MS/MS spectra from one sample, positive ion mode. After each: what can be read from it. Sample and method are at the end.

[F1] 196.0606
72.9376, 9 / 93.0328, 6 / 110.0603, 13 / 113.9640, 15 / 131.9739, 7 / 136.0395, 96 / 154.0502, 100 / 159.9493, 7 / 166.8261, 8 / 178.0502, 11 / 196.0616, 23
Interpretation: Likely formula C9H9NO4 ([M+H]+, ion C9H10NO4+). Likely class: Benzene and substituted derivatives. RT 6.5 min.
Peak formulas, by exact mass: 93.0328 = C6H5O+ | 110.0603 = C6H8NO+ loss of C3H2O3 | 136.0395 = C7H6NO2+ loss of C2H4O2 | 154.0502 = C7H8NO3+ loss of C2H2O | 178.0502 = C9H8NO3+ loss of H2O | 196.0616 = precursor
Ranked candidates for C9H9NO4 [M+H]+: 3-Acetamido-4-hydroxybenzoic acid, CC(=O)Nc1cc(C(=O)O)ccc1O, p=33% | 4-acetamido-3-hydroxybenzoic acid, CC(=O)Nc1ccc(C(=O)O)cc1O, p=4% | other, p=63%

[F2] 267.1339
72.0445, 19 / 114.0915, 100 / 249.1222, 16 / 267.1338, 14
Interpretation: Likely formula C13H18N2O4 ([M+H]+, ion C13H19N2O4+). RT 5.8 min.
Peak formulas, by exact mass: 72.0445 = C3H6NO+ | 114.0915 = C6H12NO+ | 267.1338 = precursor

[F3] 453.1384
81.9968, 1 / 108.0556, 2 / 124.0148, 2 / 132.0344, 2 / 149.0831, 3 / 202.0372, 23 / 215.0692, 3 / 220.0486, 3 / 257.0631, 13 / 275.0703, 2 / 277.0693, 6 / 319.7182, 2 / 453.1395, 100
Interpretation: No confident match or formula. RT 7.0 min.

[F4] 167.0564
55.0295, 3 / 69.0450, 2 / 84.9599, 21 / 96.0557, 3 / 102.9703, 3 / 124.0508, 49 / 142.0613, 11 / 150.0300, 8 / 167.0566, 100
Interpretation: Likely formula C6H6N4O2 ([M+H]+, ion C6H7N4O2+). Likely class: Imidazopyrimidines. RT 4.5 min.
Peak formulas, by exact mass: 55.0295 = C2H3N2+ | 69.0450 = C3H5N2+ loss of C3H2N2O2 | 96.0557 = C4H6N3+ loss of C2HNO2 | 124.0508 = C5H6N3O+ loss of HNCO | 150.0300 = C6H4N3O2+ loss of NH3 | 167.0566 = precursor
Ranked candidates for C6H6N4O2 [M+H]+: 7-methylxanthine, Cn1cnc2nc(O)nc(O)c21, p=26% | 8-Methylxanthine, Cc1nc2[nH]c(=O)[nH]c(=O)c2[nH]1, p=9% | 9-Methylxanthine, Cn1cnc2c(=O)[nH]c(=O)[nH]c21, p=5% | 5-amino-3-methylimidazo[4,5-d][1,3]oxazin-7-one, Cn1cnc2c(=O)oc(N)nc21, p=3% | other, p=57%

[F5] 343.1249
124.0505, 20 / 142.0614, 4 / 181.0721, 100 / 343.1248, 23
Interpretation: Likely formula C13H18N4O7 ([M+H]+, ion C13H19N4O7+). RT 5.1 min.
Peak formulas, by exact mass: 124.0505 = C5H6N3O+ | 142.0614 = C5H8N3O2+ | 181.0721 = C7H9N4O2+ | 343.1248 = precursor
Ranked candidates for C13H18N4O7 [M+H]+: Cn1c(=O)c2c(ncn2C2OC(CO)C(O)C(O)C2O)n(C)c1=O, p=9% | Cn1c(=O)c2ncn(C3OC(C(O)CO)C(O)C3O)c2n(C)c1=O, p=5% | Cn1cnc2c1c(=O)n(C1OC(CO)C(O)C(O)C1O)c(=O)n2C (in silico), p=4% | other, p=82%

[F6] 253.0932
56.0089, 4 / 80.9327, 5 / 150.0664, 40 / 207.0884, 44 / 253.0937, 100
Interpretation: Likely formula C10H12N4O4 ([M+H]+, ion C10H13N4O4+). RT 6.7 min.
Peak formulas, by exact mass: 150.0664 = C7H8N3O+ | 207.0884 = C9H11N4O2+ loss of CH2O2 | 253.0937 = precursor
Ranked candidates for C10H12N4O4 [M+H]+: 3-(1,3-dimethyl-2,6-dioxo-7H-purin-8-yl)propanoic acid, Cn1c(=O)c2[nH]c(CCC(=O)O)nc2n(C)c1=O, p=11% | CN(CC(=O)O)c1c(C#N)c(=O)n(C)c(=O)n1C, p=5% | other, p=84%

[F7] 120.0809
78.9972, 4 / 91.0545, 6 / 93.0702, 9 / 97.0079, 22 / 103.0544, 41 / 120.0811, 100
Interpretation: Ion formula C8H10N+; adduct and structure open. RT 4.9 min.
Peak formulas, by exact mass: 91.0545 = C7H7+ loss of CH3N | 93.0702 = C7H9+ loss of HCN | 103.0544 = C8H7+ loss of NH3 | 120.0811 = precursor

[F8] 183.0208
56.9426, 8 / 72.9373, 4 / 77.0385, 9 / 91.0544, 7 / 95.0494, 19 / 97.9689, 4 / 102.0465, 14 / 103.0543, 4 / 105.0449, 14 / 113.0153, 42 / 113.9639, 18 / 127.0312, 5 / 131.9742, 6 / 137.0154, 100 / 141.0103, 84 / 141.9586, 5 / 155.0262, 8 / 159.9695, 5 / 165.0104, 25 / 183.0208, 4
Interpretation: Likely formula C9H7ClO2 ([M+H]+, ion C9H8ClO2+). RT 6.7 min.
Peak formulas, by exact mass: 77.0385 = C6H5+ | 91.0544 = C7H7+ loss of C2HClO2 | 95.0494 = C6H7O+ loss of C3HClO | 102.0465 = C8H6+• | 103.0543 = C8H7+ loss of CHClO2 | 113.0153 = C6H6Cl+ loss of C3H2O2 | 127.0312 = C7H8Cl+ loss of C2O2 | 137.0154 = C8H6Cl+ loss of CH2O2 | 141.0103 = C7H6ClO+ loss of C2H2O | 155.0262 = C8H8ClO+ loss of CO | 165.0104 = C9H6ClO+ loss of H2O | 183.0208 = precursor

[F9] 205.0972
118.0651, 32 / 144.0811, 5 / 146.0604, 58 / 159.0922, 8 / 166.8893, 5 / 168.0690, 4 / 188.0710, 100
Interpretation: Tryptophan, C11H12N2O2, [M+H]+, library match (level 2). SMILES NC(Cc1c[nH]c2ccccc12)C(=O)O Ambiguous: O=C(O)CNCc1c[nH]c2ccccc12 fits too. (Organoheterocyclic compounds / Indoles and derivatives). RT 5.8 min.
Peak formulas, by exact mass: 118.0651 = C8H8N+ loss of C3H5NO2 | 144.0811 = C10H10N+ loss of CH3NO2 | 146.0604 = C9H8NO+ loss of C2H5NO | 159.0922 = C10H11N2+ loss of CH2O2 | 188.0710 = C11H10NO2+ loss of NH3

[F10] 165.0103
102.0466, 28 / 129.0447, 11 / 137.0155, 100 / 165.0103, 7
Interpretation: Ion formula C9H6ClO+; adduct and structure open. RT 6.7 min.
Peak formulas, by exact mass: 102.0466 = C8H6+• | 137.0155 = C8H6Cl+ loss of CO | 165.0103 = precursor

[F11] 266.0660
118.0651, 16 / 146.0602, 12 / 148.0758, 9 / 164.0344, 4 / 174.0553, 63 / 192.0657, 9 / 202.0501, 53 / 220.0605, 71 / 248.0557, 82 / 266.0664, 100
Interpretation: Likely formula C12H11NO6 ([M+H]+, ion C12H12NO6+). RT 5.2 min.
Peak formulas, by exact mass: 118.0651 = C8H8N+ | 146.0602 = C9H8NO+ | 148.0758 = C9H10NO+ | 164.0344 = C8H6NO3+ | 174.0553 = C10H8NO2+ loss of C2H4O4 | 192.0657 = C10H10NO3+ loss of C2H2O3 | 202.0501 = C11H8NO3+ loss of CH2O2 + H2O | 220.0605 = C11H10NO4+ loss of CH2O2 | 248.0557 = C12H10NO5+ loss of H2O | 266.0664 = precursor

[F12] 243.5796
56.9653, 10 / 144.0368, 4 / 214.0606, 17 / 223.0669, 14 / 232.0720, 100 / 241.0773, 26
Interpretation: No confident match or formula. RT 7.0 min.

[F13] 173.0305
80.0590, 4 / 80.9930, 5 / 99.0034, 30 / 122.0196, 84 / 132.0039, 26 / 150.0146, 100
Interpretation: Not annotated. RT 5.3 min.

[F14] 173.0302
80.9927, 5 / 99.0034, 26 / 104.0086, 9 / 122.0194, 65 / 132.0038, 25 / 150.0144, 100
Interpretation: Not annotated. RT 6.0 min.

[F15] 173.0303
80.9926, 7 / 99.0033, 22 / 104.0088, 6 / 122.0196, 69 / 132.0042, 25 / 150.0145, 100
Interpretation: Unassigned. RT 7.3 min.

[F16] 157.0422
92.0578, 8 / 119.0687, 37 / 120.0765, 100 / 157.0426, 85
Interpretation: No annotation. RT 6.7 min.

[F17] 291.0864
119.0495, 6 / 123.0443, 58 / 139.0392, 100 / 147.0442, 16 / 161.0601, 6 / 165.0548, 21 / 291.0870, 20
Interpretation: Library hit: epicatechin; C15H14O6; [M+H]+; Oc1cc(O)c2c(c1)OC(c1ccc(O)c(O)c1)C(O)C2. Alternative with the same formula: 3`,4,4`,5,7-Pentahydroxyflavan (Oc1cc(O)c2c(c1)OC(c1ccc(O)c(O)c1)CC2O). Compound class: Flavonoids. RT 6.6 min.
Peak formulas, by exact mass: 119.0495 = C8H7O+ | 123.0443 = C7H7O2+ | 139.0392 = C7H7O3+ | 147.0442 = C9H7O2+ | 161.0601 = C10H9O2+ | 165.0548 = C9H9O3+ | 291.0870 = precursor

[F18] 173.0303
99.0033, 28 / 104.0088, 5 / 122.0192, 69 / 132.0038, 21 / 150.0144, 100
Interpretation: Not annotated. RT 7.1 min.

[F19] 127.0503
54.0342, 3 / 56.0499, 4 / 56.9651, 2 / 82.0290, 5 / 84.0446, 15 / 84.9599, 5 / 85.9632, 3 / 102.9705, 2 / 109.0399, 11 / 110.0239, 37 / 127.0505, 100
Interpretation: Putatively Thymine (C5H6N2O2, [M+H]+): c1(O)nc(O)ncc1C. Class: Organoheterocyclic compounds > Diazines. RT 4.9 min.
Peak formulas, by exact mass: 54.0342 = C3H4N+ loss of C2H3NO2 | 56.0499 = C3H6N+ loss of C2HNO2 | 82.0290 = C4H4NO+ loss of CH3NO | 84.0446 = C4H6NO+ loss of HNCO | 109.0399 = C5H5N2O+ loss of H2O | 110.0239 = C5H4NO2+ loss of NH3 | 127.0505 = precursor

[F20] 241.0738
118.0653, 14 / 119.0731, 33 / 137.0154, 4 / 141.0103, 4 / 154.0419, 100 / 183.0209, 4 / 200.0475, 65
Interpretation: Ion formula C11H14ClN2O2+; adduct and structure open. Likely class: Carboxylic acids and derivatives. RT 6.8 min.
Peak formulas, by exact mass: 118.0653 = C8H8N+ | 119.0731 = C8H9N+• | 137.0154 = C8H6Cl+ | 141.0103 = C7H6ClO+ | 154.0419 = C8H9ClN+ loss of C3H5NO2 | 183.0209 = C9H8ClO2+ loss of C2H6N2 | 200.0475 = C9H11ClNO2+ loss of C2H3N

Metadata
Species: Camellia sinensis
Acquired on: Thermo Q-Exactive Focus
Preparation in this study: Tea extracts and fungal cultures analysed by LC-MS/MS on a Thermo Q-Exactive Focus; technical injections of each product.
Sample metadata: factory: China Tuhsu Yunnan Tea Imp.&Exp. Co. Ltd Kunming Tea Factory; time: 3 years storage; material: dark tea leaves; treatment: Pu-erh tea
Data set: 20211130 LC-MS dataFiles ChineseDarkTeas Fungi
Tags: Chinese dark teas, fungi
MassIVE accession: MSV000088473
